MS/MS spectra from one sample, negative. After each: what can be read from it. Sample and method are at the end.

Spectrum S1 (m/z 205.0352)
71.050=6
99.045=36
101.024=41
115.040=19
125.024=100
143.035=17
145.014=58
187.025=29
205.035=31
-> Ion formula C7H9O7-; adduct and structure open. Confidence 1.00. Collision energy 27.5.
Peaks: 205.035 C7H9O7- (precursor) | 187.025 C7H7O6- (loss of H2O) | 145.014 C5H5O5- (loss of C2H4O2) | 143.035 C6H7O4- (loss of CH2O3) | 125.024 C6H5O3- (loss of CH4O4) | 115.040 C5H7O3- (loss of C2H2O4) | 101.024 C4H5O3- (loss of C3H4O4) | 99.045 C5H7O2- (loss of C2H2O5) | 71.050 C4H7O- (loss of C3H2O6)

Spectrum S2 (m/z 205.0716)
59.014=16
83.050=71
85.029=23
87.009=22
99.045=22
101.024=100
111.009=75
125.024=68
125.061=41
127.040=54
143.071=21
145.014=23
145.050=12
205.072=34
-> Ion formula C8H13O6-; adduct and structure open. Confidence 1.00. Collision energy 27.5.
Peaks: 205.072 C8H13O6- (precursor) | 145.050 C6H9O4- (loss of C2H4O2) | 145.014 C5H5O5- (loss of C3H8O) | 143.071 C7H11O3- (loss of CH2O3) | 127.040 C6H7O3- (loss of C2H6O3) | 125.061 C7H9O2- (loss of CH4O4) | 125.024 C6H5O3- (loss of C2H8O3) | 111.009 C5H3O3- (loss of C3H10O3) | 101.024 C4H5O3- (loss of C4H8O3) | 99.045 C5H7O2- (loss of C3H6O4) | 87.009 C3H3O3- (loss of C5H10O3) | 85.029 C4H5O2- (loss of C4H8O4) | 83.050 C5H7O- (loss of C3H6O5) | 59.014 C2H3O2- (loss of C6H10O4)

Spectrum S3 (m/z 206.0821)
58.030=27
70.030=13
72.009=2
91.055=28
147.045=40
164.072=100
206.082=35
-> N-acetylphenylalanine, C11H13NO3, [M-H]-, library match (level 2). SMILES CC(=O)NC(Cc1ccccc1)C(=O)O. Belongs to Organic acids and derivatives / Carboxylic acids and derivatives. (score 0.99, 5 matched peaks). Collision energy 27.5.
Peaks: 206.082 C11H12NO3- (precursor) | 164.072 C9H10NO2- (loss of C2H2O) | 147.045 C9H7O2- (piece *C(Cc1ccccc1)C(=O)O) | 91.055 C7H7- (piece *Cc1ccccc1) | 70.030 C3H4NO- (loss of C8H8O2) | 58.030 C2H4NO- (loss of C9H8O2)

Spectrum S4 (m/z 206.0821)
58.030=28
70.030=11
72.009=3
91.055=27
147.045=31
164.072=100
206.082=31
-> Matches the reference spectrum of N-acetylphenylalanine. Formula C11H13NO3, ion [M-H]-, structure CC(=O)NC(Cc1ccccc1)C(=O)O. Compound class: Organic acids and derivatives / Carboxylic acids and derivatives. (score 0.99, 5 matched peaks). Collision energy 27.5.
Peaks: 206.082 C11H12NO3- (precursor) | 164.072 C9H10NO2- (loss of C2H2O) | 147.045 C9H7O2- (piece *C(Cc1ccccc1)C(=O)O) | 91.055 C7H7- (piece *Cc1ccccc1) | 70.030 C3H4NO- (loss of C8H8O2) | 58.030 C2H4NO- (loss of C9H8O2)

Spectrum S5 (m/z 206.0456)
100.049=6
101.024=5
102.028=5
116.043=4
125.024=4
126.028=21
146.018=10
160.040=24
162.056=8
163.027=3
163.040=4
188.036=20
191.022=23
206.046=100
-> Ion formula C10H8NO4-; adduct and structure open. Confidence 0.92. Collision energy 27.5.
Peaks: 206.046 C10H8NO4- (precursor) | 191.022 C9H5NO4-• | 188.036 C10H6NO3- (loss of H2O) | 163.040 C9H7O3- (loss of HNCO) | 163.027 C8H5NO3-• | 162.056 C9H8NO2- (loss of CO2) | 160.040 C9H6NO2- (loss of CH2O2) | 125.024 C6H5O3- (loss of C4H3NO) | 101.024 C4H5O3- (loss of C6H3NO)

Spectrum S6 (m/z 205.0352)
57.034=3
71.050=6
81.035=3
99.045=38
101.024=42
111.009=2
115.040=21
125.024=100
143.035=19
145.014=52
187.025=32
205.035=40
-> Ion formula C7H9O7-; adduct and structure open. Likely class: Carboxylic acids and derivatives. Confidence 1.00. Collision energy 27.5.
Peaks: 205.035 C7H9O7- (precursor) | 187.025 C7H7O6- (loss of H2O) | 145.014 C5H5O5- (loss of C2H4O2) | 143.035 C6H7O4- (loss of CH2O3) | 125.024 C6H5O3- (loss of CH4O4) | 115.040 C5H7O3- (loss of C2H2O4) | 101.024 C4H5O3- (loss of C3H4O4) | 99.045 C5H7O2- (loss of C2H2O5) | 71.050 C4H7O- (loss of C3H2O6)

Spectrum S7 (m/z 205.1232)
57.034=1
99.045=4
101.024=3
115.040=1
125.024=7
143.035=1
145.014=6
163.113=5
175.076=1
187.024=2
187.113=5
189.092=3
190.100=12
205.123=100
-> Ion formula C13H17O2-; adduct and structure open. Confidence 0.98. Collision energy 27.5.
Peaks: 205.123 C13H17O2- (precursor) | 190.100 C12H14O2-• | 189.092 C12H13O2- (loss of CH4) | 187.113 C13H15O- (loss of H2O) | 175.076 C11H11O2- (loss of C2H6) | 163.113 C11H15O- (loss of C2H2O) | 99.045 C5H7O2- (loss of C8H10) | 57.034 C3H5O- (loss of C10H12O)

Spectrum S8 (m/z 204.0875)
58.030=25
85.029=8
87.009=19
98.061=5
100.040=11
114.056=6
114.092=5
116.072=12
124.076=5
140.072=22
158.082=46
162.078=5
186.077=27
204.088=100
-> Tentative composition C8H14NO5-. Confidence 0.81. Collision energy 27.5.
Peaks: 204.088 C8H14NO5- (precursor) | 186.077 C8H12NO4- (loss of H2O) | 162.078 C6H12NO4- (loss of C2H2O) | 158.082 C7H12NO3- (loss of CH2O2) | 140.072 C7H10NO2- (loss of CH2O2 + H2O) | 124.076 C7H10NO- (loss of CH4O4) | 116.072 C5H10NO2- (loss of C3H4O3) | 114.092 C6H12NO- (loss of C2H2O4) | 114.056 C5H8NO2- (loss of C3H6O3) | 100.040 C4H6NO2- (loss of C4H8O3) | 98.061 C5H8NO- (loss of C3H6O4) | 87.009 C3H3O3- (loss of C5H11NO2) | 85.029 C4H5O2- (loss of C4H9NO3) | 58.030 C2H4NO- (loss of C6H10O4)

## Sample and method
Species named by the depositors: Selaginella moellendorffii
Acquired on: Q Exactive
Project: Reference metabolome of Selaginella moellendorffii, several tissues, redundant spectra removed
